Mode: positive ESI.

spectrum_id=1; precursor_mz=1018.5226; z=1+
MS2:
97.029   17 = C5H5O2+; 115.039   46 = C5H7O3+; 157.050   13 = C7H9O4+; 175.060   100 = C7H11O5+; 203.179   12 = C15H23+; 393.314   7; 411.325   9; 421.309   4
439.321   15 = C29H43O3+; 457.331   33 = C29H45O4+
Interpretation: Likely formula C49H76O21 ([M+NH4]+, ion C49H80NO21+). RT = 340 s

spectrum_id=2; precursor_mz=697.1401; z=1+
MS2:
135.044   4 = C8H7O2+; 137.024   7 = C7H5O3+; 145.028   5 = C9H5O2+; 163.039   100 = C9H7O3+; 207.029   11 = C10H7O5+
Interpretation: Likely formula C33H28O17 ([M+H]+, ion C33H29O17+). RT = 346 s

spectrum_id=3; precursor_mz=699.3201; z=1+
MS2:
132.856   3; 163.039   13 = C9H7O3+; 164.043   5; 312.338   3; 383.131   26 = C16H24NaO9+; 427.121   11 = C17H24NaO11+; 429.138   15 = C17H26NaO11+; 527.174   39 = C22H32NaO13+
529.190   40 = C22H34NaO13+; 699.320   100 = C32H52NaO15+ precursor
Interpretation: Likely formula C32H52O15 ([M+Na]+, ion C32H52NaO15+). Class: Saccharolipids. RT = 347 s

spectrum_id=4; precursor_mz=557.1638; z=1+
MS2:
163.039   3 = C9H7O3+; 177.055   10 = C10H9O3+; 231.026   3 = C10H8NaO5+; 249.037   12 = C10H10NaO6+; 289.767   3; 331.117   7 = C16H20NaO6+; 393.081   8 = C16H18NaO10+; 495.162   5
511.158   25 = C25H28NaO10+; 557.164   100 = C26H30NaO12+ precursor
Interpretation: Ion formula C26H30NaO12+; adduct and structure open. Another ion of the same compound would help confirm this. RT = 352 s

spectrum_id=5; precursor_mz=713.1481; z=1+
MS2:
147.044   14 = C9H7O2+; 169.026   12 = C9H6NaO2+; 229.011   42 = C10H6NaO5+; 385.053   17 = C17H14NaO9+; 403.065   19 = C17H16NaO10+; 421.074   15 = C17H18NaO11+; 521.102   21; 549.101   100 = C26H22NaO12+
567.112   61 = C26H24NaO13+; 713.149   55 = C35H30NaO15+ precursor
Interpretation: Likely formula C35H30O15 ([M+Na]+, ion C35H30NaO15+). Class: Organooxygen compounds. RT = 354 s

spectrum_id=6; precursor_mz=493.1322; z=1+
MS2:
165.091   10 = C10H13O2+; 271.042   13 = C9H12NaO8+; 311.109   20; 329.121   25 = C13H22NaO8+; 355.100   41 = C14H20NaO9+; 373.111   100 = C14H22NaO10+; 405.152   6 = C19H26NaO8+; 417.151   20
449.144   10 = C20H26NaO10+; 493.132   61 = C21H26NaO12+ precursor
Interpretation: Likely formula C21H26O12 ([M+Na]+, ion C21H26NaO12+). RT = 354 s.
Possible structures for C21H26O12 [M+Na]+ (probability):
- CC(=CCOC(=O)c1ccccc1O)COC1OC(COC(=O)CC(=O)O)C(O)C(O)C1O (in silico) (10%)
- other (90%)

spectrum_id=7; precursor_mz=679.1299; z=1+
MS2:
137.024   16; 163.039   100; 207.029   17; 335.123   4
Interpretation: No confident match or formula. RT = 364 s

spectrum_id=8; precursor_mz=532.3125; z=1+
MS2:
73.029   17 = C3H5O2+; 81.071   24 = C6H9+; 85.029   24 = C4H5O2+; 95.086   50 = C7H11+; 107.086   26 = C8H11+; 109.102   23 = C8H13+; 115.039   17 = C5H7O3+; 133.050   17 = C5H9O4+
147.117   48 = C11H15+; 203.180   100 = C15H23+
Interpretation: Likely formula C26H42O10 ([M+NH4]+, ion C26H46NO10+). Class: Prenol lipids. RT = 368 s

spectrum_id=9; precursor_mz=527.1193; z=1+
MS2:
147.044   100 = C9H7O2+; 207.029   18 = C10H7O5+; 363.071   5 = C17H15O9+
Interpretation: Ion formula C26H23O12+; adduct and structure open. Class: Organooxygen compounds. RT = 377 s

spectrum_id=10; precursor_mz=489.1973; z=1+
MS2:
69.034   23 = C4H5O+; 83.050   40 = C5H7O+; 85.029   17 = C4H5O2+; 111.044   39 = C6H7O2+; 129.055   13 = C6H9O3+; 171.065   100 = C8H11O4+; 197.081   8 = C10H13O4+; 215.091   7 = C10H15O5+
Interpretation: Ion formula C22H33O12+; adduct and structure open. RT = 385 s

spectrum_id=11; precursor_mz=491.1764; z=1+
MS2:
69.034   100 = C4H5O+; 83.050   34 = C5H7O+; 85.029   10 = C4H5O2+; 87.045   8 = C4H7O2+; 111.045   23 = C6H7O2+; 129.055   17 = C6H9O3+; 155.071   10 = C8H11O3+; 191.055   9 = C7H11O6+
197.081   28 = C10H13O4+; 215.092   52 = C10H15O5+
Interpretation: Ion formula C21H31O13+; adduct and structure open. RT = 400 s

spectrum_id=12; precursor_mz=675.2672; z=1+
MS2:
147.044   28 = C9H7O2+; 209.044   8 = C10H9O5+; 335.085   9; 335.123   22 = C25H16F+; 367.405   6; 402.689   7; 644.250   13 = C31H37FN4O10+•; 657.257   15 = C32H38FN4O10+
670.528   8; 675.267   100 = C32H40FN4O11+ precursor
Interpretation: Formula C32H39FN4O11 ([M+H]+), rings plus double bonds: 15. No structure assigned. RT = 401 s

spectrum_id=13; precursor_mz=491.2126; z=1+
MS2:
69.034   100 = C4H5O+; 83.050   28 = C5H7O+; 85.029   12 = C4H5O2+; 87.045   15 = C4H7O2+; 111.044   30 = C6H7O2+; 129.055   14 = C6H9O3+; 155.070   24 = C8H11O3+; 173.081   8 = C8H13O4+
197.081   34 = C10H13O4+; 215.092   56 = C10H15O5+
Interpretation: Ion formula C22H35O12+; adduct and structure open. RT = 412 s

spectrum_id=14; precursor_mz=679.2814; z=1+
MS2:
69.034   49 = C4H5O+; 83.050   45 = C5H7O+; 85.029   39 = C4H5O2+; 111.044   63 = C6H7O2+; 129.055   20 = C6H9O3+; 155.070   21 = C8H11O3+; 171.065   100 = C8H11O4+; 189.076   65 = C8H13O5+
197.081   22 = C10H13O4+; 215.092   45 = C10H15O5+
Interpretation: Formula only (level 4): C30H46O17, [M+H]+. RT = 412 s

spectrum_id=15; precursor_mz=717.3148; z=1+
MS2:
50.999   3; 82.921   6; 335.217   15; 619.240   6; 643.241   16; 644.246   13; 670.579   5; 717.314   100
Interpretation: Not annotated. RT = 435 s

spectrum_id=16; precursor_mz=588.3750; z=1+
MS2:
81.071   87 = C6H9+; 83.050   44 = C5H7O+; 93.070   69 = C7H9+; 95.086   54 = C7H11+; 105.070   59 = C8H9+; 107.086   100 = C8H11+; 109.065   43 = C7H9O+; 119.086   56 = C9H11+
125.096   44 = C8H13O+; 133.101   43 = C10H13+
Interpretation: Likely formula C30H50O10 ([M+NH4]+, ion C30H54NO10+). RT = 452 s

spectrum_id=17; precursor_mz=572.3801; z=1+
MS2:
81.071   79 = C6H9+; 83.050   39 = C5H7O+; 93.070   76 = C7H9+; 95.050   53 = C6H7O+; 95.086   46 = C7H11+; 105.070   49 = C8H9+; 107.086   100 = C8H11+; 119.086   46 = C9H11+
125.096   39 = C8H13O+; 133.101   38 = C10H13+
Interpretation: Likely formula C30H50O9 ([M+NH4]+, ion C30H54NO9+). RT = 453 s.
Possible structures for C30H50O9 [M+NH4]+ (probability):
- CCC(O)C(C)C1OC1CC(C)(O)C=CC=C(C)C1OC(=O)CC(O)CCC(C)(O)C(OC(C)=O)CCC1C (9%)
- CCC(O)C(C)(O)C1OC1CC(C)C=CC=C(C)C1OC(=O)CC(O)CCC(C)(O)C(OC(C)=O)CCC1C (4%)
- CCC(O)C(C)C(O)C(O)CC(C)C=CC=C(C)C1OC(=O)CC(O)CCC(C)(O)C(OC(C)=O)C=CC1C (3%)
- other (84%)

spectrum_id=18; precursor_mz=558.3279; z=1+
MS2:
55.055   18 = C4H7+; 81.071   21 = C6H9+; 83.050   100 = C5H7O+; 93.071   28 = C7H9+; 95.086   18 = C7H11+; 107.086   14 = C8H11+; 135.116   16 = C10H15+; 227.092   14 = C11H15O5+
327.143   18; 510.309   20
Interpretation: Likely formula C28H44O10 ([M+NH4]+, ion C28H48NO10+). Class: Saccharolipids. RT = 458 s

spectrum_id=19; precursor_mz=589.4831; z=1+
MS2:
81.071   39 = C6H9+; 95.086   43 = C7H11+; 109.102   36 = C8H13+; 123.117   24 = C9H15+; 135.117   27 = C10H15+; 261.222   65 = C18H29O+; 311.258   91 = C19H35O3+; 335.259   55 = C21H35O3+
571.474   33 = C37H63O4+; 589.483   100 = C37H65O5+ precursor
Interpretation: Ion formula C37H65O5+; adduct and structure open. Class: Glycerolipids. RT = 473 s

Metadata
Sample origin: Euthamia graminifolia
Instrument: Orbitrap Fusion
Study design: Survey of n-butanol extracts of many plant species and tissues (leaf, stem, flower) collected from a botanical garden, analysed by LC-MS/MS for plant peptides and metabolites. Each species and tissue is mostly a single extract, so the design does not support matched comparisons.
Run details: setting: botanical garden, adult live plants; material: stem
Data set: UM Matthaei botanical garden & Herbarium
